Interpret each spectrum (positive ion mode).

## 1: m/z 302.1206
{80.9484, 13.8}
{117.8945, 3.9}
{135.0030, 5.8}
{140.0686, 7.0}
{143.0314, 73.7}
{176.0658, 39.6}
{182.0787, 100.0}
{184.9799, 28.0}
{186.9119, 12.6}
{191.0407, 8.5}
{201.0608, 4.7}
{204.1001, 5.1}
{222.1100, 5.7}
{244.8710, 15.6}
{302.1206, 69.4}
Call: C11H21NNaO7+; most likely C11H21NO7 as [M+Na]+. No structure assigned. Estimated probability 0.97. RT = 0.4 min.
Ranked candidates for C11H21NO7 [M+Na]+: 30% CC(C)C(NC(C=O)C(O)C(O)C(O)CO)C(=O)O | 3% CC(C)C(NC1OC(CO)C(O)C(O)C1O)C(=O)O | 67% not listed
Peak assignments: 302.1206 precursor | 222.1100 C10H17NNaO3+ | 182.0787 C7H13NNaO3+ | 143.0314 C4H8NaO4+ | 140.0686 C5H11NNaO2+

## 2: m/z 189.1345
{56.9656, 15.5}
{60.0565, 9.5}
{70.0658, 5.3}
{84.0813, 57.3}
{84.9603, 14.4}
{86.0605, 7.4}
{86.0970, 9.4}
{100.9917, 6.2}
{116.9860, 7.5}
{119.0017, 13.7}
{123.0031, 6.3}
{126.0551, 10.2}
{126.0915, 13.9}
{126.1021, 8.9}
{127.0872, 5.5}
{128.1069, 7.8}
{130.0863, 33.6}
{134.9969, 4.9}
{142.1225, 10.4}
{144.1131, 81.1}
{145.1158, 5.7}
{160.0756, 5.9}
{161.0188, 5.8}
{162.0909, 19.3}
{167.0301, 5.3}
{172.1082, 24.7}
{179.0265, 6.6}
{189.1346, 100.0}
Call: Composition C7H17N4O2+; not identified further. Class: Carboxylic acids and derivatives. Estimated probability 1.00. RT = 0.4 min.
Peak assignments: 189.1346 precursor | 172.1082 C7H14N3O2+ | 144.1131 C6H14N3O+ | 130.0863 C6H12NO2+ | 127.0872 C6H11N2O+ | 126.1021 C6H12N3+ | 86.0970 C5H12N+ | 86.0605 C4H8NO+ | 84.0813 C5H10N+ | 70.0658 C4H8N+

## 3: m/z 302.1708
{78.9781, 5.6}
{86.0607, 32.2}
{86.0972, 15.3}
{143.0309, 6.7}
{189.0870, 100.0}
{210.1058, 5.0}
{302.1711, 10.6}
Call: C13H24N3O5+; most likely C13H23N3O5 as [M+H]+. No structure assigned. Class: Carboxylic acids and derivatives. Estimated probability 0.99. RT = 0.5 min.
Ranked candidates for C13H23N3O5 [M+H]+: 9% CC(C)CC(N)C(=O)N1CC(O)CC1C(=O)NCC(=O)O (in silico) | 6% CCC(C)C(N)C(=O)N1CC(O)CC1C(=O)NCC(=O)O (in silico) | 85% not listed
Peak assignments: 302.1711 precursor | 189.0870 C7H13N2O4+ | 86.0972 C5H12N+ | 86.0607 C4H8NO+

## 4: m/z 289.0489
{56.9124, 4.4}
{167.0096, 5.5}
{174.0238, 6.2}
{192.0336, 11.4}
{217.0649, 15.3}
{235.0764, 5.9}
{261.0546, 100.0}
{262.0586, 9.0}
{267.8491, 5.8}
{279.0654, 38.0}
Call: No confident match or formula. RT = 0.9 min

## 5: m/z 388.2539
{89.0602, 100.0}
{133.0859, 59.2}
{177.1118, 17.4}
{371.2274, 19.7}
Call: Octaethylene glycol, OCCOCCOCCOCCOCCOCCOCCOCCO; C16H34O9, [M+NH4]+. No standard was run. Class: Organooxygen compounds. Estimated probability 0.91. RT = 2.5 min.
Ranked candidates for C16H34O9 [M+NH4]+: 91% Octaethylene glycol, OCCOCCOCCOCCOCCOCCOCCOCCO | 9% not listed
Peak assignments: 371.2274 C16H35O9+ | 177.1118 C8H17O4+ from *CCOCCOCCOCCO | 133.0859 C6H13O3+ from *CCOCCOCCO | 89.0602 C4H9O2+ from *CCOCCO

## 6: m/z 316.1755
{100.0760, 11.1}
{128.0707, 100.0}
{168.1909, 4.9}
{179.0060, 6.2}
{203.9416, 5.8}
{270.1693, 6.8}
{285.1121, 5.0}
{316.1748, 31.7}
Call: Composition C15H26NO6+; not identified further. Estimated probability 0.97. RT = 2.5 min.
Peak assignments: 316.1748 precursor | 270.1693 C14H24NO4+ | 128.0707 C6H10NO2+ | 100.0760 C5H10NO+

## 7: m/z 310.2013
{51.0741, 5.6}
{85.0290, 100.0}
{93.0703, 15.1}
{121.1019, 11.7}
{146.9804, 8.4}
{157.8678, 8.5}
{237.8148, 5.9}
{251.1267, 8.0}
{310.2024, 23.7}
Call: Composition C17H28NO4+; not identified further. Class: Fatty Acyls. Estimated probability 0.94. RT = 3.9 min.
Peak assignments: 310.2024 precursor | 121.1019 C9H13+ | 93.0703 C7H9+ | 85.0290 C4H5O2+

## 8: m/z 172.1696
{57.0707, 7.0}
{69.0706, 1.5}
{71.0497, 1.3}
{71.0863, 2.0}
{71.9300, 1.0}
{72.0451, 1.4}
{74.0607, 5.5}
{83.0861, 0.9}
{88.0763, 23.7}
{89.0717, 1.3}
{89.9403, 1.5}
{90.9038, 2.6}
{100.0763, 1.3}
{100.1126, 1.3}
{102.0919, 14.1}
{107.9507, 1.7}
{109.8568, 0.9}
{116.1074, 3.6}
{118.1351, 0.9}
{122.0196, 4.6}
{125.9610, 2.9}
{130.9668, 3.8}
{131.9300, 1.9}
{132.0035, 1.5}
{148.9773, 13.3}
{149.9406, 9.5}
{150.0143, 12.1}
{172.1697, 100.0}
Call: C10H22NO+; most likely C10H21NO as [M+H]+. No structure assigned. Estimated probability 0.99. RT = 5.1 min.
Ranked candidates for C10H21NO [M+H]+: 48% Decanamide, CCCCCCCCCC(N)=O | 52% not listed
Peak assignments: 172.1697 precursor | 116.1074 C6H14NO+ | 102.0919 C5H12NO+ | 100.1126 C6H14N+ | 100.0763 C5H10NO+ | 88.0763 C4H10NO+ | 74.0607 C3H8NO+ | 72.0451 C3H6NO+ | 71.0863 C5H11+ | 71.0497 C4H7O+ | 69.0706 C5H9+ | 57.0707 C4H9+

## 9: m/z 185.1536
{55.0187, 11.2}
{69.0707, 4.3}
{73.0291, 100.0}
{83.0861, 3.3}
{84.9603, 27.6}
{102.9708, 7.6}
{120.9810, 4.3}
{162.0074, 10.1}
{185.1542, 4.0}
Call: C11H21O2+; most likely C11H20O2 as [M+H]+. No structure assigned. Estimated probability 0.98. RT = 6.1 min.
Peak assignments: 185.1542 precursor | 73.0291 C3H5O2+ | 69.0707 C5H9+ | 55.0187 C3H3O+

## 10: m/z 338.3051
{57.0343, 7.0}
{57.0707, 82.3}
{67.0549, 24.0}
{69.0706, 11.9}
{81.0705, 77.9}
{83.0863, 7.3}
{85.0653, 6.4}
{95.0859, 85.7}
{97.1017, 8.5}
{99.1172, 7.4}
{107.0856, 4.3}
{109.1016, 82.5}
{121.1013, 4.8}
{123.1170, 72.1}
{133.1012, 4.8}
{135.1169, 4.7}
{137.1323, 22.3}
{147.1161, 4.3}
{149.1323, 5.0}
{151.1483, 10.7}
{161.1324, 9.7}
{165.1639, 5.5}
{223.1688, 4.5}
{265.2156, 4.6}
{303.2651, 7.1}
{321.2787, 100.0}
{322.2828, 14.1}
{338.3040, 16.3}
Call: C21H40NO2+; most likely C21H36O2 as [M+NH4]+. No structure assigned. Estimated probability 0.76. RT = 7.0 min.
Peak assignments: 338.3040 precursor | 321.2787 C21H37O2+ | 265.2156 C17H29O2+ | 223.1688 C14H23O2+ | 165.1639 C12H21+ | 161.1324 C12H17+ | 151.1483 C11H19+ | 149.1323 C11H17+ | 147.1161 C11H15+ | 137.1323 C10H17+ | 135.1169 C10H15+ | 133.1012 C10H13+ | 123.1170 C9H15+ | 121.1013 C9H13+ | 109.1016 C8H13+ | 107.0856 C8H11+ | 99.1172 C7H15+ | 97.1017 C7H13+ | 95.0859 C7H11+ | 85.0653 C5H9O+ | 83.0863 C6H11+ | 81.0705 C6H9+ | 69.0706 C5H9+ | 67.0549 C5H7+ | 57.0707 C4H9+ | 57.0343 C3H5O+

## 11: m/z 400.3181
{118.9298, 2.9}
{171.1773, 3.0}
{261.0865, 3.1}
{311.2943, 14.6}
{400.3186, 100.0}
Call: Composition C24H43NNaO2+; not identified further. Another ion of the same compound would help confirm this. Estimated probability 0.98. RT = 7.6 min.
Peak assignments: 400.3186 precursor | 311.2943 C20H39O2+

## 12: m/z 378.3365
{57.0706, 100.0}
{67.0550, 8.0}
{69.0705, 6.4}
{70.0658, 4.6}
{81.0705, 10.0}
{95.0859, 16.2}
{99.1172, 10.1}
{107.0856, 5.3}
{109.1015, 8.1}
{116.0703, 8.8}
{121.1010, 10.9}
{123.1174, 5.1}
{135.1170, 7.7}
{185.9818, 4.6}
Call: Composition C24H44NO2+; not identified further. Estimated probability 1.00. RT = 7.6 min.
Peak assignments: 135.1170 C10H15+ | 123.1174 C9H15+ | 121.1010 C9H13+ | 109.1015 C8H13+ | 107.0856 C8H11+ | 99.1172 C7H15+ | 95.0859 C7H11+ | 81.0705 C6H9+ | 69.0705 C5H9+ | 67.0550 C5H7+ | 57.0706 C4H9+

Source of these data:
Source: Rattus norvegicus
Instrument: Q Exactive
Sample: method: C18 reverse phase, positive mode, Q Exactive; treatment: control diet; extract: methanol-water methanol-water (4:1); material: blood plasma; strain: Sprague Dawley; time: time point 4; latitude and longitude as deposited: 42.06 N, 87.67 W; sleep: ad libitum
Data set: ONR Primary - Stool and Plasma
Keywords: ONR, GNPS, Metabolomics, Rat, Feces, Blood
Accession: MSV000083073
